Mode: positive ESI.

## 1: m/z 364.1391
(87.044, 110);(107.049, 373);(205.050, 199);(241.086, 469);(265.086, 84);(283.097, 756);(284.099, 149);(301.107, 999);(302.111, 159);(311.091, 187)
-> Ion C18H22NO7+, likely [M+NH4]+ of C18H18O7; structure open. It comes off at 173 s.
Annotated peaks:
- 87.044 = C4H7O2+
- 107.049 = C7H7O+
- 205.050 = C11H9O4+
- 241.086 = C15H13O3+
- 265.086 = C17H13O3+
- 283.097 = C17H15O4+
- 301.107 = C17H17O5+
- 311.091 = C18H15O5+

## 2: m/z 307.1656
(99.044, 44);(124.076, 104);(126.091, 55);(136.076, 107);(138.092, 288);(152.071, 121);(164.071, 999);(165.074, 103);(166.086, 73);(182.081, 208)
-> The ion is C16H23N2O4+. It comes off at 173 s.
Annotated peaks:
- 99.044 = C5H7O2+
- 124.076 = C7H10NO+
- 126.091 = C7H12NO+
- 136.076 = C8H10NO+
- 138.092 = C8H12NO+
- 152.071 = C8H10NO2+
- 164.071 = C9H10NO2+
- 166.086 = C9H12NO2+
- 182.081 = C9H12NO3+

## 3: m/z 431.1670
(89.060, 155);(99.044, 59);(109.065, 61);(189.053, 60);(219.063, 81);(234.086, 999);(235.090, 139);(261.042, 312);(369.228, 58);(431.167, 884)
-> Ion C21H28NaO8+, likely [M+Na]+ of C21H28O8; structure open. It comes off at 183 s.
Annotated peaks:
- 89.060 = C4H9O2+
- 99.044 = C5H7O2+
- 109.065 = C7H9O+
- 189.053 = C9H10NaO3+
- 219.063 = C10H12NaO4+
- 234.086 = C11H15NaO4+•
- 431.167 = C21H28NaO8+ (precursor)
Chance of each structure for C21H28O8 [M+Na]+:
- 0.49 COc1cc(C(O)C(CO)Oc2c(OC)cc(CCCO)cc2OC)ccc1O
- 0.51 not listed
